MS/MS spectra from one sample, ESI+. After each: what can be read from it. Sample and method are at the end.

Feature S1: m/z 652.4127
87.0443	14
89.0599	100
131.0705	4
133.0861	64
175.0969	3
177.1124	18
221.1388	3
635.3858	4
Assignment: Formula C28H58O15, ion [M+NH4]+. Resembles HO-PEG14-OH (OCCOCCOCCOCCOCCOCCOCCOCCOCCOCCOCCOCCOCCOCCO) but not peak for peak; possibly an isomer. Elutes at 4.7 min.
Peak assignments: 635.3858 C28H59O15+ loss of NH3; 221.1388 C10H21O5+; 177.1124 C8H17O4+; 175.0969 C8H15O4+; 133.0861 C6H13O3+; 131.0705 C6H11O3+; 89.0599 C4H9O2+; 87.0443 C4H7O2+

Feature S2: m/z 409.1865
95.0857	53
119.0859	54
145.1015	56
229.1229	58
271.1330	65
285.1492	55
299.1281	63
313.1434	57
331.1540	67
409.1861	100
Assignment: Unassigned. Elutes at 7.6 min.

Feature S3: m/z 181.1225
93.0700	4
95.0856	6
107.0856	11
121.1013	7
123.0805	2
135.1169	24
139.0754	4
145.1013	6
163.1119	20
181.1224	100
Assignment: [M+H]+, C11H16O2, CC1(C)CCCC2(C)OC(=O)C=C12, Dihydroactinidiolide [level 2]. Elutes at 7.8 min.
Peak assignments: 181.1224 C11H17O2+ (precursor); 163.1119 C11H15O+ loss of H2O; 145.1013 C11H13+ loss of 2 H2O; 139.0754 C8H11O2+ loss of C3H6; 135.1169 C10H15+ loss of CH2O2; 123.0805 C8H11O+ loss of C3H6O; 121.1013 C9H13+ loss of C2H4O2; 107.0856 C8H11+ loss of C3H6O2; 95.0856 C7H11+ loss of C4H6O2; 93.0700 C7H9+ loss of C4H8O2

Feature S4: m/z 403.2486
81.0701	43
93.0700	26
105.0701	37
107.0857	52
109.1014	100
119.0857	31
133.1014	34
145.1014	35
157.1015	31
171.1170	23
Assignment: Formula C24H34O5, ion [M+H]+. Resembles Gamabufotalin (CC12CCC(O)CC1CCC1C2C(O)CC2(C)C(c3ccc(=O)oc3)CCC12O) but not peak for peak; possibly an isomer. Elutes at 10.3 min.
Peak assignments: 171.1170 C13H15+; 157.1015 C12H13+; 145.1014 C11H13+; 133.1014 C10H13+; 119.0857 C9H11+; 109.1014 C8H13+; 107.0857 C8H11+; 105.0701 C8H9+; 93.0700 C7H9+; 81.0701 C6H9+

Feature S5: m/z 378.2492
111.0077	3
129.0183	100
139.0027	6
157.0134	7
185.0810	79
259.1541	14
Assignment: Neutral formula C18H32O7 ([M+NH4]+); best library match Tributyl citrate, SMILES CCCCOC(=O)CC(O)(CC(=O)OCCCC)C(=O)OCCCC. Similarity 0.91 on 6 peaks. Elutes at 10.5 min.
Peak assignments: 259.1541 C13H23O5+ loss of C5H13NO2; 185.0810 C9H13O4+ loss of C9H23NO3; 157.0134 C6H5O5+; 129.0183 C5H5O4+; 111.0077 C5H3O3+

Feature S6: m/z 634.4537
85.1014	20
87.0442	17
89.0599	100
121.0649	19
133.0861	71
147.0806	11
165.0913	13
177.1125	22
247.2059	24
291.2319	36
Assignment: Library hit: Nonoxynol-9; C33H60O10; [M+NH4]+; C(COCCOCCOCCOCCOCCOCCOCCOc1ccc(CCCCCCCCC)cc1)OCCO. Elutes at 10.7 min.
Peak assignments: 291.2319 C19H31O2+ (*CCOCCOc1ccc(CCCCCCCCC)cc1); 247.2059 C17H27O+ (*CCOc1ccc(CCCCCCCCC)cc1); 177.1125 C8H17O4+ (*CCOCCOCCOCCO); 165.0913 C10H13O2+; 147.0806 C10H11O+; 133.0861 C6H13O3+ (*CCOCCOCCO); 121.0649 C8H9O+; 89.0599 C4H9O2+ (*CCOCCO); 87.0442 C4H7O2+; 85.1014 C6H13+ (*CCCCCC)

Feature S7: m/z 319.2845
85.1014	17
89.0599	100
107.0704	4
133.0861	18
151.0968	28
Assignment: [M+H]+ of C18H38O4. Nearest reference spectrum Triethylene Glycol Monododecyl Ether, CCCCCCCCCCCCOCCOCCOCCO; the fit is partial, so an isomer is as likely. Branching and double-bond position are not determined by this spectrum. Elutes at 10.9 min.
Peak assignments: 151.0968 C6H15O4+ loss of C12H24; 107.0704 C4H11O3+; 85.1014 C6H13+

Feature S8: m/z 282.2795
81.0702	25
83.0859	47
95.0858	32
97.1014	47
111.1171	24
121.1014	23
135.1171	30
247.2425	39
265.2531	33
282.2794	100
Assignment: FA 18:1 amide, C18H35NO, [M+H]+ (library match). Elutes at 11.3 min.
Peak assignments: 282.2794 C18H36NO+ (precursor); 265.2531 C18H33O+ loss of NH3; 247.2425 C18H31+ loss of H2O + NH3; 135.1171 C10H15+ loss of C8H21NO; 121.1014 C9H13+ loss of C9H23NO; 111.1171 C8H15+ loss of C10H21NO; 97.1014 C7H13+ loss of C11H23NO; 95.0858 C7H11+ loss of C11H25NO; 83.0859 C6H11+ loss of C12H25NO; 81.0702 C6H9+

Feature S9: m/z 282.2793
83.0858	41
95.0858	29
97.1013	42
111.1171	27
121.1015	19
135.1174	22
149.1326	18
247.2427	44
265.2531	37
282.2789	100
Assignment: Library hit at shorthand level: FA 18:1 amide | C18H35NO | [M+H]+. The chain is known only by its carbons and double bonds. Elutes at 12.2 min.
Peak assignments: 282.2789 C18H36NO+ (precursor); 265.2531 C18H33O+ loss of NH3; 247.2427 C18H31+ loss of H2O + NH3; 149.1326 C11H17+ loss of C7H19NO; 135.1174 C10H15+ loss of C8H21NO; 121.1015 C9H13+ loss of C9H23NO; 111.1171 C8H15+ loss of C10H21NO; 97.1013 C7H13+ loss of C11H23NO; 95.0858 C7H11+ loss of C11H25NO; 83.0858 C6H11+ loss of C12H25NO

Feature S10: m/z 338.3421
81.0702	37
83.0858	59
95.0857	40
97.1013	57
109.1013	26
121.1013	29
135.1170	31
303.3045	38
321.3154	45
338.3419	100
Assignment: C22H43NO, seen as [M+H]+: FA 22:1 amide. Elutes at 12.5 min.
Peak assignments: 338.3419 C22H44NO+ (precursor); 321.3154 C22H41O+ loss of NH3; 303.3045 C22H39+ loss of H2O + NH3; 135.1170 C10H15+; 121.1013 C9H13+; 109.1013 C8H13+; 97.1013 C7H13+; 95.0857 C7H11+; 83.0858 C6H11+; 81.0702 C6H9+

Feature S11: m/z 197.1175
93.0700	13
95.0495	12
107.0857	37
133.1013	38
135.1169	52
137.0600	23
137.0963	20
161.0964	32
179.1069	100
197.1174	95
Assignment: Putatively Loliolide (C11H16O3, [M+H]+): CC1(C)CC(O)CC2(C)OC(=O)C=C12. Elutes at 13.6 min.
Peak assignments: 197.1174 C11H17O3+ (precursor); 179.1069 C11H15O2+ loss of H2O; 161.0964 C11H13O+ loss of 2 H2O; 137.0963 C9H13O+ loss of C2H4O2; 137.0600 C8H9O2+ loss of C3H8O; 135.1169 C10H15+ loss of CH2O3; 133.1013 C10H13+ loss of CH2O2 + H2O; 107.0857 C8H11+ loss of C3H6O3; 95.0495 C6H7O+ loss of C5H10O2; 93.0700 C7H9+ loss of C4H8O3

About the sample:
Source given for the study: environmental samples
Instrument: Q Exactive
Sample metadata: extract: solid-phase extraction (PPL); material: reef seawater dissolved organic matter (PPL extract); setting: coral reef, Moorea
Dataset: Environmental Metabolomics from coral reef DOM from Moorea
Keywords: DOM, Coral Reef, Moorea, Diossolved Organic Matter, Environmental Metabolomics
